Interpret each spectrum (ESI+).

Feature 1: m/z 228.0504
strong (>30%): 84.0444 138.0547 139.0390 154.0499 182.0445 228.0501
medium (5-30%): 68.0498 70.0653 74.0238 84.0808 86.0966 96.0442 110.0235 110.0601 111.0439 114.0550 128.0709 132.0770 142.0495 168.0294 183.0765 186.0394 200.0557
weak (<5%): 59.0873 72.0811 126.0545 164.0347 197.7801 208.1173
Ion C9H10NO6+, likely [M+H]+ of C9H9NO6; structure open. Confidence 0.73. RT = 0.5 min.
Peak assignments: 68.0498 C4H6N+; 74.0238 C2H4NO2+; 84.0444 C4H6NO+; 96.0442 C5H6NO+; 110.0235 C5H4NO2+; 110.0601 C6H8NO+; 111.0439 C6H7O2+; 114.0550 C5H8NO2+; 126.0545 C6H8NO2+; 128.0709 C6H10NO2+ (loss of C3O4); 138.0547 C7H8NO2+ (loss of C2H2O4); 139.0390 C7H7O3+ (loss of C2H3NO3); 142.0495 C6H8NO3+ (loss of C3H2O3); 154.0499 C7H8NO3+ (loss of C2H2O3); 164.0347 C8H6NO3+ (loss of CH2O2 + H2O); 168.0294 C7H6NO4+ (loss of C2H4O2); 182.0445 C8H8NO4+ (loss of CH2O2); 186.0394 C7H8NO5+ (loss of C2H2O); 200.0557 C8H10NO5+ (loss of CO); 228.0501 C9H10NO6+ precursor

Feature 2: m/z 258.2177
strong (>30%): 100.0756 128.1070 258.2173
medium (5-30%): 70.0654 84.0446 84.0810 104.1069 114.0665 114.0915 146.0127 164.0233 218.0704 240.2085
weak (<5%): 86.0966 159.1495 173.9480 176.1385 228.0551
Ion formula probably C13H28N3O2+. This ion alone may not settle the call. Confidence 0.72. RT = 0.5 min.
Peak assignments: 70.0654 C4H8N+; 84.0446 C4H6NO+; 84.0810 C5H10N+; 86.0966 C5H12N+; 100.0756 C5H10NO+; 104.1069 C5H14NO+; 114.0665 C4H8N3O+; 114.0915 C6H12NO+; 128.1070 C7H14NO+; 159.1495 C8H19N2O+ (loss of C5H9NO); 176.1385 C7H18N3O2+ (loss of C6H10); 258.2173 C13H28N3O2+ precursor

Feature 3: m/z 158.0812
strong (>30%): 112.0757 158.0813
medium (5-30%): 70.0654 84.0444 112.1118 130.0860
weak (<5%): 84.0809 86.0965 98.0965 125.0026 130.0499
The ion is C7H12NO3+. Likely class: Carboxylic acids and derivatives. Confidence 1.00. RT = 0.5 min.
Peak assignments: 70.0654 C4H8N+ (loss of C3H4O3); 84.0444 C4H6NO+ (loss of C3H6O2); 84.0809 C5H10N+ (loss of C2H2O3); 86.0965 C5H12N+ (loss of C2O3); 112.0757 C6H10NO+ (loss of CH2O2); 130.0860 C6H12NO2+ (loss of CO); 158.0813 C7H12NO3+ precursor
Possible structures (probability): 0.10 2-(ethylamino)pentanedioic acid, CCNC(CCC(=O)O)C(=O)O as [M+H-H2O]+; 0.06 1-ethyl-5-oxopyrrolidine-2-carboxylic acid, CCN1C(=O)CCC1C(=O)O as [M+H]+; 0.84 something else

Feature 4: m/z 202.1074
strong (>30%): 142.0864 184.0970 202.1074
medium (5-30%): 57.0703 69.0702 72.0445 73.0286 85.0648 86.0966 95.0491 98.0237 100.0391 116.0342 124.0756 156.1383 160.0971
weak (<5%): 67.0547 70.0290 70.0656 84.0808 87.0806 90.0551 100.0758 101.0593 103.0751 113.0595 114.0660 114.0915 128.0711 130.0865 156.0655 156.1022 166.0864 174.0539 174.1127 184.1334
The ion is C9H16NO4+. Confidence 1.00. RT = 0.5 min.
Peak assignments: 57.0703 C4H9+; 67.0547 C5H7+; 69.0702 C5H9+; 70.0290 C3H4NO+; 70.0656 C4H8N+; 72.0445 C3H6NO+; 73.0286 C3H5O2+; 84.0808 C5H10N+; 85.0648 C5H9O+; 86.0966 C5H12N+; 87.0806 C5H11O+; 90.0551 C3H8NO2+; 95.0491 C6H7O+; 98.0237 C4H4NO2+; 100.0391 C4H6NO2+; 100.0758 C5H10NO+; 101.0593 C5H9O2+; 103.0751 C5H11O2+ (loss of C4H5NO2); 113.0595 C6H9O2+ (loss of C3H7NO2); 114.0915 C6H12NO+ (loss of C3H4O3); 116.0342 C4H6NO3+ (loss of C5H10O); 124.0756 C7H10NO+ (loss of C2H6O3); 128.0711 C6H10NO2+ (loss of C3H6O2); 130.0865 C6H12NO2+ (loss of C3H4O2); 142.0864 C7H12NO2+ (loss of C2H4O2); 156.0655 C7H10NO3+ (loss of C2H6O); 156.1022 C8H14NO2+ (loss of CH2O2); 160.0971 C7H14NO3+ (loss of C2H2O); 166.0864 C9H12NO2+ (loss of 2 H2O); 174.1127 C8H16NO3+ (loss of CO); 184.0970 C9H14NO3+ (loss of H2O); 202.1074 C9H16NO4+ precursor

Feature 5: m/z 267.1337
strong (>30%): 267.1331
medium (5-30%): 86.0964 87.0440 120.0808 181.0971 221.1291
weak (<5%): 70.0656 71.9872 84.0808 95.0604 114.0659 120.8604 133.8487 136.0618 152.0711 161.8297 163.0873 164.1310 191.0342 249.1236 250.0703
Ion formula probably C13H19N2O4+. Confidence 0.73. RT = 0.5 min.
Peak assignments: 70.0656 C4H8N+; 84.0808 C5H10N+; 86.0964 C5H12N+; 87.0440 C4H7O2+; 95.0604 C5H7N2+; 120.0808 C8H10N+; 152.0711 C8H10NO2+; 163.0873 C9H11N2O+; 164.1310 C10H16N2+•; 181.0971 C9H13N2O2+ (loss of C4H6O2); 221.1291 C12H17N2O2+ (loss of CH2O2); 249.1236 C13H17N2O3+ (loss of H2O); 267.1331 C13H19N2O4+ precursor

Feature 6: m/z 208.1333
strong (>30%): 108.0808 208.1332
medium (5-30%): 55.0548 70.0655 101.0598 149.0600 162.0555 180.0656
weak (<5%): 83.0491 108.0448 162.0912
The ion is C12H18NO2+. Confidence 1.00. RT = 0.6 min.
Peak assignments: 55.0548 C4H7+; 70.0655 C4H8N+; 83.0491 C5H7O+; 101.0598 C5H9O2+; 108.0448 C6H6NO+; 108.0808 C7H10N+; 149.0600 C9H9O2+ (loss of C3H9N); 162.0912 C10H12NO+ (loss of C2H6O); 208.1332 C12H18NO2+ precursor

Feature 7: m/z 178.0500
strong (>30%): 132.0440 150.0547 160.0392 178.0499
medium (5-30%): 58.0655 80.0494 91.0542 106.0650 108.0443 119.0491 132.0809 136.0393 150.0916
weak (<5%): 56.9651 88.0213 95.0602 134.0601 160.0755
The ion is C9H8NO3+. Confidence 1.00. RT = 0.6 min.
Peak assignments: 80.0494 C5H6N+ (loss of C4H2O3); 91.0542 C7H7+ (loss of C2HNO3); 106.0650 C7H8N+ (loss of C2O3); 108.0443 C6H6NO+ (loss of C3H2O2); 119.0491 C8H7O+ (loss of CHNO2); 132.0440 C8H6NO+ (loss of CH2O2); 134.0601 C8H8NO+ (loss of CO2); 136.0393 C7H6NO2+ (loss of C2H2O); 150.0547 C8H8NO2+ (loss of CO); 160.0392 C9H6NO2+ (loss of H2O); 178.0499 C9H8NO3+ precursor

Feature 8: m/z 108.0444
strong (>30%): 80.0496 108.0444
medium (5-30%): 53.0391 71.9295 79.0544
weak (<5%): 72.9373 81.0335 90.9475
The ion is C6H6NO+. Confidence 1.00. RT = 0.6 min.
Peak assignments: 53.0391 C4H5+ (loss of C2HNO); 80.0496 C5H6N+ (loss of CO); 108.0444 C6H6NO+ precursor

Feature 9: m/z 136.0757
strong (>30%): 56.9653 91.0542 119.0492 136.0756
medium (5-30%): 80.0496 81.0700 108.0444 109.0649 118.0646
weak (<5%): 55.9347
The ion is C8H10NO+. Confidence 1.00. RT = 0.6 min.
Peak assignments: 80.0496 C5H6N+ (loss of C3H4O); 81.0700 C6H9+ (loss of C2HNO); 91.0542 C7H7+ (loss of CH3NO); 108.0444 C6H6NO+ (loss of C2H4); 109.0649 C7H9O+ (loss of HCN); 118.0646 C8H8N+ (loss of H2O); 119.0492 C8H7O+ (loss of NH3); 136.0756 C8H10NO+ precursor

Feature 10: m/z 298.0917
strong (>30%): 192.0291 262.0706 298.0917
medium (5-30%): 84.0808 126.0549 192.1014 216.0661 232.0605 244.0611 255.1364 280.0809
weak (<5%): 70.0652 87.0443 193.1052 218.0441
Ion C13H16NO7+, likely [M+H]+ of C13H15NO7; structure open. Confidence 0.86. RT = 0.6 min.
Peak assignments: 70.0652 C4H8N+; 84.0808 C5H10N+; 87.0443 C4H7O2+; 126.0549 C6H8NO2+; 192.0291 C9H6NO4+; 192.1014 C11H14NO2+; 216.0661 C12H10NO3+ (loss of CH6O4); 218.0441 C11H8NO4+ (loss of C2H8O3); 232.0605 C12H10NO4+ (loss of CH6O3); 244.0611 C13H10NO4+ (loss of 3 H2O); 262.0706 C13H12NO5+ (loss of 2 H2O); 280.0809 C13H14NO6+ (loss of H2O); 298.0917 C13H16NO7+ precursor

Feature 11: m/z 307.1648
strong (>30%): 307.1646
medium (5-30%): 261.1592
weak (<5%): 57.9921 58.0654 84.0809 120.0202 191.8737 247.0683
The ion is C16H23N2O4+. Confidence 0.99. RT = 0.6 min.
Peak assignments: 57.9921 CNO2+; 58.0654 C3H8N+; 84.0809 C5H10N+; 261.1592 C15H21N2O2+ (loss of CH2O2); 307.1646 C16H23N2O4+ precursor

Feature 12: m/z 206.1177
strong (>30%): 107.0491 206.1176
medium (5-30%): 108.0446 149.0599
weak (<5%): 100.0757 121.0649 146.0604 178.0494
Ion C12H16NO2+, likely [M+H]+ of C12H15NO2; structure open. Confidence 0.73. RT = 0.6 min.
Peak assignments: 107.0491 C7H7O+ (loss of C5H9NO); 108.0446 C6H6NO+ (loss of C6H10O); 121.0649 C8H9O+ (loss of C4H7NO); 149.0599 C9H9O2+ (loss of C3H7N); 206.1176 C12H16NO2+ precursor
Possible structures for C12H15NO2 [M+H]+ (probability): 0.46 N-cyclopropyl-3-(4-hydroxyphenyl)propanamide, O=C(CCc1ccc(O)cc1)NC1CC1; 0.54 something else

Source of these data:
Source: Mus musculus
Instrument: Q Exactive
Setting: chronic disruption of rhythms
Strain: C57BL/6N
Treatment: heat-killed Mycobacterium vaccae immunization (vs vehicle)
Latitude and longitude as deposited: 40.10 N, 107.25 W
Material: feces
Social defeat: SHC
Time: day -1
Method: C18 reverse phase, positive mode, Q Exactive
Project: ONR Primary - Stool
